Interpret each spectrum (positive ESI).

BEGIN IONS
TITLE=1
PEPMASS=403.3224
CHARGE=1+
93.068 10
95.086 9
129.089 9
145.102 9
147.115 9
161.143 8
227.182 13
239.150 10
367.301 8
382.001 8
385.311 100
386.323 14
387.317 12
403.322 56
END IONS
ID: Composition C26H43O3+; not identified further. (p = 0.96). Elutes at 4.4 min.
Annotated peaks: 403.322 precursor; 385.311 C26H41O2+ (H2O lost); 367.301 C26H39O+ (2 H2O lost); 227.182 C17H23+ (C9H20O3 lost); 145.102 C11H13+; 95.086 C7H11+

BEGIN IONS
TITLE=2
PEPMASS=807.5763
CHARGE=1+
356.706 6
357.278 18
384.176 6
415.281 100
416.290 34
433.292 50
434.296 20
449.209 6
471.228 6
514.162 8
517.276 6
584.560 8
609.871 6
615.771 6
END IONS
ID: Composition C48H80NaO8+; not identified further. (p = 0.95). Elutes at 5.2 min.
Annotated peaks: 517.276 C27H42NaO8+; 416.290 C24H41NaO4+•; 415.281 C24H40NaO4+

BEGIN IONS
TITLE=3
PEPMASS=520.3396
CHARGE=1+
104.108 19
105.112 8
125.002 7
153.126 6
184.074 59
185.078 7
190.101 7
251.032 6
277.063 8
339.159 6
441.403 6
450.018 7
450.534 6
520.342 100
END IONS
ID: Level 3: LPC 18:2 | C26H50NO7P | [M+H]+. The chain is known only by its carbons and double bonds. Elutes at 5.9 min.
Annotated peaks: 520.342 precursor; 339.159 C14H28O7P+ (C12H23N lost); 251.032 C8H12O7P+; 184.074 C5H15NO4P+; 104.108 C5H14NO+

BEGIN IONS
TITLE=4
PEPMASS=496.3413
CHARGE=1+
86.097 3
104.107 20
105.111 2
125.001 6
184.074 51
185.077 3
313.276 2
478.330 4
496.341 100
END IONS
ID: lysophosphatidylcholine; LPC 16:0; C24H50NO7P; [M+H]+. Elutes at 6.1 min.
Annotated peaks: 496.341 precursor; 478.330 C24H49NO6P+ (H2O lost); 313.276 C19H37O3+ (C5H14NO4P lost); 184.074 C5H15NO4P+; 125.001 C2H6O4P+; 104.107 C5H14NO+; 86.097 C5H12N+

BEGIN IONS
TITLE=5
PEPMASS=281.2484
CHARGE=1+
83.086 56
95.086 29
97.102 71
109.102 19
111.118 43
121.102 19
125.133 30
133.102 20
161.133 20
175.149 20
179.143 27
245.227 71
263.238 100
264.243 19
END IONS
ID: Composition C18H33O2+; not identified further. (p = 1.00). Elutes at 5.9 min.
Annotated peaks: 263.238 C18H31O+ (H2O lost); 245.227 C18H29+ (2 H2O lost); 179.143 C12H19O+ (C6H14O lost); 133.102 C10H13+ (C8H20O2 lost); 125.133 C9H17+ (C9H16O2 lost); 121.102 C9H13+ (C9H20O2 lost); 111.118 C8H15+ (C10H18O2 lost); 109.102 C8H13+ (C10H20O2 lost); 97.102 C7H13+ (C11H20O2 lost); 95.086 C7H11+ (C11H22O2 lost); 83.086 C6H11+ (C12H22O2 lost)

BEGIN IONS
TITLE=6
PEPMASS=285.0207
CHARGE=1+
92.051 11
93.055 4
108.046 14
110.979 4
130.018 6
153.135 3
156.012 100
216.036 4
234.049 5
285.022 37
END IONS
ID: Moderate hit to Sulfachloropyridazine, Nc1ccc(S(=O)(=O)Nc2ccc(Cl)nn2)cc1; C10H9ClN4O2S as [M+H]+. The formula is firmer than the structure. Compound class: Benzenoids > Benzene and substituted derivatives. Elutes at 2.5 min.
Annotated peaks: 285.022 precursor; 156.012 C6H6NO2S+ (C4H4ClN3 lost); 130.018 C4H5ClN3+ (C6H5NO2S lost)

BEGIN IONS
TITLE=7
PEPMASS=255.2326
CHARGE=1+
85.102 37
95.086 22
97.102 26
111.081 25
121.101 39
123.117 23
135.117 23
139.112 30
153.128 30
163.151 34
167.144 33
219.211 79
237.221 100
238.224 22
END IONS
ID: Composition C16H31O2+; not identified further. (p = 1.00). Elutes at 5.6 min.
Annotated peaks: 237.221 C16H29O+ (H2O lost); 219.211 C16H27+ (2 H2O lost); 167.144 C11H19O+ (C5H12O lost); 153.128 C10H17O+ (C6H14O lost); 139.112 C9H15O+ (C7H16O lost); 135.117 C10H15+ (C6H16O2 lost); 123.117 C9H15+ (C7H16O2 lost); 121.101 C9H13+ (C7H18O2 lost); 111.081 C7H11O+ (C9H20O lost); 97.102 C7H13+ (C9H18O2 lost); 95.086 C7H11+ (C9H20O2 lost); 85.102 C6H13+ (C10H18O2 lost)

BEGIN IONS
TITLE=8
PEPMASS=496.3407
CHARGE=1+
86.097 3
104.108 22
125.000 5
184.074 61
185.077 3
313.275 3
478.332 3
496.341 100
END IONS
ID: lysophosphatidylcholine; LPC 16:0; C24H50NO7P; [M+H]+. Elutes at 6.1 min.
Annotated peaks: 496.341 precursor; 478.332 C24H49NO6P+ (H2O lost); 313.275 C19H37O3+ (C5H14NO4P lost); 184.074 C5H15NO4P+; 125.000 C2H6O4P+; 104.108 C5H14NO+; 86.097 C5H12N+

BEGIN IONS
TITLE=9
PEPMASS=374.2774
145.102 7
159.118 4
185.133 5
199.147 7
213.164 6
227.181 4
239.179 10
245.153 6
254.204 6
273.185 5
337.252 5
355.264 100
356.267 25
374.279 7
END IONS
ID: Unassigned. Elutes at 4.5 min.

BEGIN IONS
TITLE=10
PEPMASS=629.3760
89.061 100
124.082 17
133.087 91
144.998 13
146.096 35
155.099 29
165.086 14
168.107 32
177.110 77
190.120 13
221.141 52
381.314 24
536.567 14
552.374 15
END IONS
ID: No annotation. Elutes at 4.2 min.

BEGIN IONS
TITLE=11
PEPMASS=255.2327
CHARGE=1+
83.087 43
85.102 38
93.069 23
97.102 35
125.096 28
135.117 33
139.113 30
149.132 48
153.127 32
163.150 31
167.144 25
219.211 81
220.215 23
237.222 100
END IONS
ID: Composition C16H31O2+; not identified further. (p = 1.00). Elutes at 5.7 min.
Annotated peaks: 237.222 C16H29O+ (H2O lost); 219.211 C16H27+ (2 H2O lost); 167.144 C11H19O+ (C5H12O lost); 153.127 C10H17O+ (C6H14O lost); 139.113 C9H15O+ (C7H16O lost); 135.117 C10H15+ (C6H16O2 lost); 125.096 C8H13O+ (C8H18O lost); 97.102 C7H13+ (C9H18O2 lost); 93.069 C7H9+ (C9H22O2 lost); 85.102 C6H13+ (C10H18O2 lost); 83.087 C6H11+ (C10H20O2 lost)

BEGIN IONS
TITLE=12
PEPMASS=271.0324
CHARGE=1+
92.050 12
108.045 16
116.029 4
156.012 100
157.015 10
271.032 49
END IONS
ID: sulfamethizole, C9H10N4O2S2, [M+H]+, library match (level 2). SMILES Cc1nnc(NS(=O)(=O)c2ccc(N)cc2)s1. Compound class: Benzenoids > Benzene and substituted derivatives. Elutes at 2.2 min.
Annotated peaks: 271.032 precursor; 156.012 C6H6NO2S+ (*S(=O)(=O)c1ccc(N)cc1); 116.029 C3H6N3S+ (C6H5NO2S lost); 108.045 C6H6NO+ (C3H5N3OS2 lost); 92.050 C6H6N+ (*c1ccc(N)cc1)

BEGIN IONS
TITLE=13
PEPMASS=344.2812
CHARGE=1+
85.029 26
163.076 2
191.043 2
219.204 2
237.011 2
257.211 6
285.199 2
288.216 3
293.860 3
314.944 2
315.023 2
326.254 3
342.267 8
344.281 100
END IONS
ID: Composition C19H38NO4+; not identified further. (p = 0.98). Elutes at 4.9 min.
Annotated peaks: 344.281 precursor; 288.216 C15H30NO4+ (C4H8 lost); 257.211 C15H29O3+ (C4H9NO lost); 163.076 C10H11O2+ (C9H27NO2 lost); 85.029 C4H5O2+

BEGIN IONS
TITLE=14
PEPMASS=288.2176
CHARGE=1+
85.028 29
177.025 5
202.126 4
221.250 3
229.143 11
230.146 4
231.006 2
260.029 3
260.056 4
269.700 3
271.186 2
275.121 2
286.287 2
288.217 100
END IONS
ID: Composition C15H30NO4+; not identified further. (p = 0.99). Elutes at 3.6 min.
Annotated peaks: 288.217 precursor; 229.143 C12H21O4+ (C3H9N lost); 85.028 C4H5O2+

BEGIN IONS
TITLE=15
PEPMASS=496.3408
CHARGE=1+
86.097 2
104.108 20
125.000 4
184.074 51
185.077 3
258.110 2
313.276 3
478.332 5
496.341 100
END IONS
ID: Level 3: LPC 16:0 | C24H50NO7P | [M+H]+. Elutes at 6.1 min.
Annotated peaks: 496.341 precursor; 478.332 C24H49NO6P+ (H2O lost); 313.276 C19H37O3+ (C5H14NO4P lost); 184.074 C5H15NO4P+; 125.000 C2H6O4P+; 104.108 C5H14NO+; 86.097 C5H12N+

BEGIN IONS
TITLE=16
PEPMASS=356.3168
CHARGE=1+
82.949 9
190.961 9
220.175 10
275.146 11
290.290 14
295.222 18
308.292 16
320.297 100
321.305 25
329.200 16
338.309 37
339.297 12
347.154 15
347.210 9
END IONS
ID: Composition C21H42NO3+; not identified further. (p = 0.98). Elutes at 5.6 min.
Annotated peaks: 338.309 C21H40NO2+ (H2O lost); 320.297 C21H38NO+ (2 H2O lost)

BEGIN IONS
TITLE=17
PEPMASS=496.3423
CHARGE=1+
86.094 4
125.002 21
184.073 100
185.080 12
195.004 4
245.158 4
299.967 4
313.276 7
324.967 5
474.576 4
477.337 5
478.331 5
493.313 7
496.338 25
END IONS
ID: Lipid: LPC 16:0 (C24H50NO7P, [M+H]+). Branching and the place of the chain on the backbone are not determined. Elutes at 5.9 min.
Annotated peaks: 496.338 precursor; 478.331 C24H49NO6P+ (H2O lost); 313.276 C19H37O3+ (C5H14NO4P lost); 184.073 C5H15NO4P+

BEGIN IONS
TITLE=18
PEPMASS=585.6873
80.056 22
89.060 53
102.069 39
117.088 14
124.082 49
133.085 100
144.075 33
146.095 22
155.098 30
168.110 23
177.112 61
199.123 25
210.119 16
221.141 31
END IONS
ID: Not annotated. Elutes at 4.3 min.

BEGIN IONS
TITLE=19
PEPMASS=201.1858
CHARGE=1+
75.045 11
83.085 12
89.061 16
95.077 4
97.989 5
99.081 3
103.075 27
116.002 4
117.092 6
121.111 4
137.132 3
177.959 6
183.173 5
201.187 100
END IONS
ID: Composition C12H25O2+; not identified further. (p = 0.99). Elutes at 6.1 min.
Annotated peaks: 201.187 precursor; 117.092 C6H13O2+ (C6H12 lost); 103.075 C5H11O2+ (C7H14 lost); 99.081 C6H11O+ (C6H14O lost); 75.045 C3H7O2+ (C9H18 lost)

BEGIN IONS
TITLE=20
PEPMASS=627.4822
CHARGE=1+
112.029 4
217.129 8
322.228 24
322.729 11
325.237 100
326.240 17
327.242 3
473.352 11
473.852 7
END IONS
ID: Composition C34H68NaO8+; not identified further. Class: Glycerolipids. (p = 0.99). Elutes at 6.2 min.
Annotated peaks: 473.352 C26H49O7+ (C8H19NaO lost)

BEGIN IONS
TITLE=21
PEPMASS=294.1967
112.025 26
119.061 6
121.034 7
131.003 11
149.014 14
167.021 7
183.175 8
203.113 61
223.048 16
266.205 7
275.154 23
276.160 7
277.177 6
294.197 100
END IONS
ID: Not annotated. Elutes at 5.6 min.

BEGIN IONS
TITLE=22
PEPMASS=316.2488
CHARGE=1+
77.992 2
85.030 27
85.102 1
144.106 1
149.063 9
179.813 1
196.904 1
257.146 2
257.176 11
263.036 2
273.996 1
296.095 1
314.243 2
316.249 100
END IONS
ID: Composition C17H34NO4+; not identified further. Class: Fatty Acyls. (p = 1.00). Elutes at 4.3 min.
Annotated peaks: 316.249 precursor; 257.176 C14H25O4+ (C3H9N lost); 85.102 C6H13+; 85.030 C4H5O2+

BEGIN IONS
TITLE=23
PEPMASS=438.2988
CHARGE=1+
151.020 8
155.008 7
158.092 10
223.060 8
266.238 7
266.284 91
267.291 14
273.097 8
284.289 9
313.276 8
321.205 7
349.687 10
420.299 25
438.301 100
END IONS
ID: Composition C21H45NO6P+; not identified further. (p = 0.94). Elutes at 6.2 min.
Annotated peaks: 438.301 precursor; 313.276 C19H37O3+ (C2H8NO3P lost); 266.284 C18H36N+ (C3H9O6P lost)

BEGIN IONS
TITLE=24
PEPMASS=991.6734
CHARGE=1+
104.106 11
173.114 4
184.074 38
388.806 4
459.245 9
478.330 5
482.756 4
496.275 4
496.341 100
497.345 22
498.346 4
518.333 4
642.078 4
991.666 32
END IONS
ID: Composition C48H101N2O14P2+; not identified further. (p = 0.98). Elutes at 6.2 min.
Annotated peaks: 991.666 precursor; 478.330 C24H49NO6P+; 184.074 C5H15NO4P+

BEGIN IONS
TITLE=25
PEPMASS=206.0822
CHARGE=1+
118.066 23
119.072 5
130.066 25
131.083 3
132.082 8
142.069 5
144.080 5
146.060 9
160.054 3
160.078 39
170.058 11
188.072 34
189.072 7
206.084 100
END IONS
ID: Neutral formula C11H11NO3 ([M+H]+); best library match Indolelactic acid, SMILES O=C(O)C(O)Cc1c[nH]c2ccccc12. Elutes at 2.5 min.
Annotated peaks: 206.084 precursor; 188.072 C11H10NO2+ (H2O lost); 146.060 C9H8NO+ (C2H4O2 lost); 130.066 C9H8N+ indolylmethyl (quinolinium); 119.072 C8H9N+•; 118.066 C8H8N+ (*c1c[nH]c2ccccc12)

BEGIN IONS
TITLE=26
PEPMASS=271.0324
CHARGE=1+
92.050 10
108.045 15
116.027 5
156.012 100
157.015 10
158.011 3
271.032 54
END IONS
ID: Neutral formula C9H10N4O2S2 ([M+H]+); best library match sulfamethizole, SMILES s1c(C)nnc1NS(=O)(=O)c1ccc(N)cc1. Elutes at 2.2 min.
Annotated peaks: 271.032 precursor; 158.011 C6H8NS2+ (C3H3N3O2 lost); 156.012 C6H6NO2S+ (*S(=O)(=O)c1ccc(N)cc1); 116.027 C3H6N3S+ (C6H5NO2S lost); 108.045 C6H6NO+ (C3H5N3OS2 lost); 92.050 C6H6N+ (*c1ccc(N)cc1)

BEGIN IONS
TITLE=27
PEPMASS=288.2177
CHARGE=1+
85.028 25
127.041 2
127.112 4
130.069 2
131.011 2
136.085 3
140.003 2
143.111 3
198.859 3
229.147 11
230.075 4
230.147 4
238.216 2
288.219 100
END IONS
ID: Composition C15H30NO4+; not identified further. Class: Fatty Acyls. (p = 1.00). Elutes at 3.6 min.
Annotated peaks: 288.219 precursor; 127.112 C8H15O+ (C7H15NO3 lost); 85.028 C4H5O2+

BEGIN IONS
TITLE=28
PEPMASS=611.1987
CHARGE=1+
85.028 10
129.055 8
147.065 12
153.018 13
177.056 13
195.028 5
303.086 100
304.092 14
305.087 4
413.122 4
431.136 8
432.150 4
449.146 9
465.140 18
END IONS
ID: Formula C28H34O15, ion [M+H]+. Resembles Hesperidin (COc1ccc(C2CC(=O)c3c(O)cc(OC4OC(COC5OC(C)C(O)C(O)C5O)C(O)C(O)C4O)cc3O2)cc1O) but not peak for peak; possibly an isomer. Could also be 7-[(2-O-alpha-L-Rhamnopyranosyl-beta-D-glucopyranosyl)oxy]-4',5-dihydroxy-3'-methoxyflavanone (COc1cc(C2CC(=O)c3c(O)cc(OC4OC(CO)C(O)C(O)C4OC4OC(C)C(O)C(O)C4O)cc3O2)ccc1O). Elutes at 3.0 min.
Annotated peaks: 465.140 C22H25O11+ (C6H10O4 lost); 449.146 C22H25O10+ (C6H10O5 lost); 431.136 C22H23O9+ (C6H12O6 lost); 413.122 C22H21O8+ (C6H14O7 lost); 303.086 C16H15O6+; 177.056 C10H9O3+; 153.018 C7H5O4+; 129.055 C6H9O3+; 85.028 C4H5O2+

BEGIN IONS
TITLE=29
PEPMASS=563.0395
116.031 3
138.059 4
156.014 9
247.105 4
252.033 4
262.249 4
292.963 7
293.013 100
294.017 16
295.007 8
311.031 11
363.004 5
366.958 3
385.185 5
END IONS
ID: No annotation. Elutes at 2.2 min.

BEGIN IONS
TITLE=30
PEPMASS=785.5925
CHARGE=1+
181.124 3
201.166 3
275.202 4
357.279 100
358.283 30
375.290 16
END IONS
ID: Composition C48H81O8+; not identified further. Class: Steroids and steroid derivatives. (p = 1.00). Elutes at 5.2 min.
Possible structures for C24H40O4 [2M+H]+ (probability): ChenoDeoxyCholic acid, CC(CCC(=O)O)C1CCC2C3C(O)CC4CC(O)CCC4(C)C3CCC12C, p=0.30; Hyodeoxycholic acid, CC(CCC(=O)O)C1CCC2C3CC(O)C4CC(O)CCC4(C)C3CCC12C, p=0.06; none of these, p=0.64
Annotated peaks: 375.290 C24H39O3+; 357.279 C24H37O2+

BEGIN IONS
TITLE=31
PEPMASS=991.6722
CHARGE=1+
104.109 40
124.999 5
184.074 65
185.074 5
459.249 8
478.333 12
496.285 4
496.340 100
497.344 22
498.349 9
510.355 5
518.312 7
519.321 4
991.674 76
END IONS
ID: Composition C48H101N2O14P2+; not identified further. Class: Glycerophospholipids. (p = 0.98). Elutes at 6.1 min.
Annotated peaks: 991.674 precursor; 496.340 C24H51NO7P+; 184.074 C5H15NO4P+; 124.999 C4HN2O3+

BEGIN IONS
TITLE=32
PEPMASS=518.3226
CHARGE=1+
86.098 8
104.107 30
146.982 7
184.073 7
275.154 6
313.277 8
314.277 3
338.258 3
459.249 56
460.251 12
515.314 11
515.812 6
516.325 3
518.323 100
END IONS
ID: Tentative: LPC 16:0 (C24H50NO7P, [M+Na]+). Elutes at 6.1 min.
Annotated peaks: 518.323 precursor; 459.249 C21H41NaO7P+ (C3H9N lost); 313.277 C19H37O3+; 146.982 C2H5NaO4P+; 104.107 C5H14NO+; 86.098 C5H12N+

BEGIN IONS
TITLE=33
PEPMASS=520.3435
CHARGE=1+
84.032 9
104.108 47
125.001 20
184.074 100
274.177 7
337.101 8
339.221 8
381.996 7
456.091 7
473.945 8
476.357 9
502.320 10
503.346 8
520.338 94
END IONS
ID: Level 3: LPC 18:2 | C26H50NO7P | [M+H]+. Elutes at 5.8 min.
Annotated peaks: 520.338 precursor; 184.074 C5H15NO4P+; 125.001 C2H6O4P+; 104.108 C5H14NO+

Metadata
Organism or sample type: Homo sapiens
Mass spectrometer: impact
Time: day 0
Method: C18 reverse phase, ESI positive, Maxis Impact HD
Clinical group: healthy
Material: feces
Extract: ethanol-water (9:1)
Data set: Malawi Legume Study
